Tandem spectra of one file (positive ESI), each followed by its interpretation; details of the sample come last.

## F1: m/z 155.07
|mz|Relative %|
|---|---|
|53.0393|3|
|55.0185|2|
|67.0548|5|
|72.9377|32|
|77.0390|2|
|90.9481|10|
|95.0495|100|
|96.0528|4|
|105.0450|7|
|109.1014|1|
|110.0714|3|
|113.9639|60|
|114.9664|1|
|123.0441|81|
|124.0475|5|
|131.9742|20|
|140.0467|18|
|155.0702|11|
[M+H]+, C8H10O3, OCCc1ccc(O)c(O)c1, Hydroxytyrosol [level 2]. RT 2.0 min.
Peak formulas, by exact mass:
155.0702 C8H11O3+ (precursor)
140.0467 C7H8O3+•
123.0441 C7H7O2+
95.0495 C6H7O+
67.0548 C5H7+
53.0393 C4H5+

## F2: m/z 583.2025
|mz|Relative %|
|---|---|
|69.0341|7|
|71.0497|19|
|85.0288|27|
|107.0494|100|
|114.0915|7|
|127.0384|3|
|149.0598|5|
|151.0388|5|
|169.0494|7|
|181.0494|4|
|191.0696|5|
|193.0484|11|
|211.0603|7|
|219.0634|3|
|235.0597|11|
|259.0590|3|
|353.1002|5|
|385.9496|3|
Formula C27H34O14, ion [M+H]+. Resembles naringin dihydrochalcone (C1(O)C(C)OC(OC2C(Oc3cc(O)c(C(=O)CCc4ccc(O)cc4)c(O)c3)OC(CO)C(O)C2O)C(O)C1O) but not peak for peak; possibly an isomer. RT 2.2 min.
Peak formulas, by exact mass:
235.0597 C12H11O5+
211.0603 C10H11O5+
181.0494 C9H9O4+
169.0494 C8H9O4+
151.0388 C8H7O3+
149.0598 C9H9O2+
127.0384 C6H7O3+
107.0494 C7H7O+
85.0288 C4H5O2+
71.0497 C4H7O+
69.0341 C4H5O+

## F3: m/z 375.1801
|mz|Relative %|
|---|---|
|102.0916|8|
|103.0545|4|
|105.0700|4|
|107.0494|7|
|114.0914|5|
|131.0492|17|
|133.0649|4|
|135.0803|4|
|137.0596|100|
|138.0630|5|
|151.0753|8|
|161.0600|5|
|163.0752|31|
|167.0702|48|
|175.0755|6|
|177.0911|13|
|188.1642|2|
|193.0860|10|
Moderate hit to Hexahydrocurcumin, COc1cc(CCC(=O)CC(O)CCc2ccc(O)c(OC)c2)ccc1O; C21H26O6 as [M+H]+. The formula is firmer than the structure. RT 2.3 min.
Peak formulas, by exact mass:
177.0911 C11H13O2+
163.0752 C10H11O2+
137.0596 C8H9O2+
131.0492 C9H7O+

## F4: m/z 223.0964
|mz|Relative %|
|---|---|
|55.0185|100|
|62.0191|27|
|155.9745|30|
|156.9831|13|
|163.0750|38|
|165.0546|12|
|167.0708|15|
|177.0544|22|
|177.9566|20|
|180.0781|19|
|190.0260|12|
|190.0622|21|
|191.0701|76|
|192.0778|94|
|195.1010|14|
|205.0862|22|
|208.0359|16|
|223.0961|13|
C12H14O4, [M+H]+: 3,4,5-trimethoxycinnamic aldehyde or an isomer (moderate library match). COc1cc(C=CC=O)cc(OC)c1OC Ambiguous: Apiole (C=CCc1cc(OC)c2c(c1OC)OCO2) fits too. RT 3.2 min.
Peak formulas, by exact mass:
223.0961 C12H15O4+ (precursor)
205.0862 C12H13O3+
195.1010 C11H15O3+
192.0778 C11H12O3+•
191.0701 C11H11O3+
190.0622 C11H10O3+•
180.0781 C10H12O3+•
177.0544 C10H9O3+
167.0708 C9H11O3+
165.0546 C9H9O3+
163.0750 C10H11O2+
55.0185 C3H3O+

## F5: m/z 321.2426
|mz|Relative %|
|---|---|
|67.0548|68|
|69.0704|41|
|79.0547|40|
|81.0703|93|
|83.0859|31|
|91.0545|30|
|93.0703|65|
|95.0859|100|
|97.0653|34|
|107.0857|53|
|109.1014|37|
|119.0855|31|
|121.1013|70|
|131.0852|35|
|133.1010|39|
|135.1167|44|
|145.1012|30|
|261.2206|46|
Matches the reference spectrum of 5-(1,2,4a,5-tetramethyl-7-oxo-3,4,8,8a-tetrahydro-2H-naphthalen-1-yl)-3-methylpentanoic acid. Formula C20H32O3, ion [M+H]+, structure CC1=CC(=O)CC2C1(C)CCC(C)C2(C)CCC(C)CC(=O)O. Ambiguous: Grindelic acid (CC1=CCC2C(C)(C)CCCC2(C)C12CCC(C)(CC(=O)O)O2) fits too. RT 5.1 min.
Peak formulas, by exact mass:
145.1012 C11H13+
135.1167 C10H15+
133.1010 C10H13+
131.0852 C10H11+
119.0855 C9H11+
109.1014 C8H13+
107.0857 C8H11+
97.0653 C6H9O+
95.0859 C7H11+
93.0703 C7H9+
91.0545 C7H7+
83.0859 C6H11+
81.0703 C6H9+
79.0547 C6H7+
69.0704 C5H9+
67.0548 C5H7+

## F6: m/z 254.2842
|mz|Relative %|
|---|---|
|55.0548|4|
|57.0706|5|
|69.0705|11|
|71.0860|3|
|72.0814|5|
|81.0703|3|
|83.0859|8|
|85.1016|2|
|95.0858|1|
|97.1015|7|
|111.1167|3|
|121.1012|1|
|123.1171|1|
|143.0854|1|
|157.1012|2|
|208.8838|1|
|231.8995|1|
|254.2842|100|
Formula C17H35N, ion [M+H]+. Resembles 2-methyl-6-undecylpiperidine (CCCCCCCCCCCC1CCCC(C)N1) but not peak for peak; possibly an isomer. Branching and double-bond position are not determined by this spectrum. RT 5.2 min.
Peak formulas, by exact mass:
254.2842 C17H36N+ (precursor)
111.1167 C8H15+
97.1015 C7H13+
85.1016 C6H13+
83.0859 C6H11+
71.0860 C5H11+
69.0705 C5H9+
57.0706 C4H9+
55.0548 C4H7+

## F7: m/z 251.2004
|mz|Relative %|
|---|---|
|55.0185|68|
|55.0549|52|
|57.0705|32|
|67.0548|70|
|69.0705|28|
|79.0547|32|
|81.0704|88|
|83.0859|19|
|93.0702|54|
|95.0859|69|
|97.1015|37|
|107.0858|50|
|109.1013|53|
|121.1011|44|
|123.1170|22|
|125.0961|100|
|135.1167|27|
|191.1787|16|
Best formula C16H26O2 as [M+H]+; not identified further. RT 5.5 min.
Peak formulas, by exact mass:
135.1167 C10H15+
125.0961 C8H13O+
123.1170 C9H15+
109.1013 C8H13+
107.0858 C8H11+
97.1015 C7H13+
95.0859 C7H11+
93.0702 C7H9+
83.0859 C6H11+
81.0704 C6H9+
79.0547 C6H7+
69.0705 C5H9+
67.0548 C5H7+
57.0705 C4H9+
55.0549 C4H7+
55.0185 C3H3O+

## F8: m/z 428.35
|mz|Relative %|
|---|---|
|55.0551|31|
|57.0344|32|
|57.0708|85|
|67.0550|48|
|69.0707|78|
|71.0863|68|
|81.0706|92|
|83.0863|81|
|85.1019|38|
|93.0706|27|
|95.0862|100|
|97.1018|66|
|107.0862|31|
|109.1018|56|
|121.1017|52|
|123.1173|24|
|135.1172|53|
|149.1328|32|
[M+H]+ of C28H45NO2. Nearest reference: FA 20:2 amide of tyramine; the fit is partial. RT 7.0 min.
Peak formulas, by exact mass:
149.1328 C11H17+
135.1172 C10H15+
123.1173 C9H15+
109.1018 C8H13+
107.0862 C8H11+
97.1018 C7H13+
95.0862 C7H11+
93.0706 C7H9+
85.1019 C6H13+
83.0863 C6H11+
81.0706 C6H9+
71.0863 C5H11+
69.0707 C5H9+
67.0550 C5H7+
57.0708 C4H9+
55.0551 C4H7+

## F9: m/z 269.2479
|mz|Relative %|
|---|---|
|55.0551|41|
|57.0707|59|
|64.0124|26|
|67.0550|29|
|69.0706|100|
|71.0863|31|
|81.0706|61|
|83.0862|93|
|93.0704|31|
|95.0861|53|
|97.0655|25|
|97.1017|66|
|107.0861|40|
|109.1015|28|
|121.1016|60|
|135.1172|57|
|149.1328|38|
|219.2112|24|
C17H33O2+ fits the precursor and fragments; [M+H]+ of C17H32O2. Structure not assigned. RT 7.1 min.
Peak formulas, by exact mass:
219.2112 C16H27+
135.1172 C10H15+
109.1015 C8H13+
107.0861 C8H11+
97.1017 C7H13+
97.0655 C6H9O+
95.0861 C7H11+
93.0704 C7H9+
83.0862 C6H11+
81.0706 C6H9+
71.0863 C5H11+
69.0706 C5H9+
67.0550 C5H7+
57.0707 C4H9+
55.0551 C4H7+

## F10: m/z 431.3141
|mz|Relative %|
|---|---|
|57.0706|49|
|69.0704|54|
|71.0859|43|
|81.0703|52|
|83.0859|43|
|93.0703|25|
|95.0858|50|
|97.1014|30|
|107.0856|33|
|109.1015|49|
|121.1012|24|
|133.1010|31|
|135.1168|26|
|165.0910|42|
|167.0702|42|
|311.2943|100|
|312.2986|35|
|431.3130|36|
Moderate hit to Hecogenin, CC12CCC(O)CC1CCC1C2CC(=O)C2(C)C1CC1OC3(CCC(C)CO3)C(C)C12; C27H42O4 as [M+H]+. The formula is firmer than the structure. RT 8.0 min.
Peak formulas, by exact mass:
431.3130 C27H43O4+ (precursor)
311.2943 C20H39O2+
135.1168 C10H15+
133.1010 C10H13+
109.1015 C8H13+
107.0856 C8H11+
95.0858 C7H11+
93.0703 C7H9+
83.0859 C6H11+
81.0703 C6H9+
71.0859 C5H11+
69.0704 C5H9+
57.0706 C4H9+

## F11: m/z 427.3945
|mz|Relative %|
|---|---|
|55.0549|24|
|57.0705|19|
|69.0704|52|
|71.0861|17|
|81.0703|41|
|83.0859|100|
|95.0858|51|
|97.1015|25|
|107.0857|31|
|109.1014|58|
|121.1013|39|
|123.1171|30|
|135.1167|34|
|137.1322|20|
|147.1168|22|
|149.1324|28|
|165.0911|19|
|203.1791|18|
Best formula C30H50O as [M+H]+; not identified further. RT 8.7 min.
Peak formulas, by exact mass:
203.1791 C15H23+
149.1324 C11H17+
147.1168 C11H15+
137.1322 C10H17+
135.1167 C10H15+
123.1171 C9H15+
109.1014 C8H13+
107.0857 C8H11+
97.1015 C7H13+
95.0858 C7H11+
83.0859 C6H11+
81.0703 C6H9+
71.0861 C5H11+
69.0704 C5H9+
57.0705 C4H9+
55.0549 C4H7+

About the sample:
Species: Euphorbiaceae
Acquired on: Q-Exactive Plus
Study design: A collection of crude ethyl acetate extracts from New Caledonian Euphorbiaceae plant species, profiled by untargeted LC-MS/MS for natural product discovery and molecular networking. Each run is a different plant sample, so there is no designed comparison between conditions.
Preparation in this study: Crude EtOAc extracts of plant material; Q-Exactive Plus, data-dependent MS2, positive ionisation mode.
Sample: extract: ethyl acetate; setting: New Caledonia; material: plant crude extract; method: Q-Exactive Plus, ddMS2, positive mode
Data set: New Caledonian Euphorbiaceae part1
Accession: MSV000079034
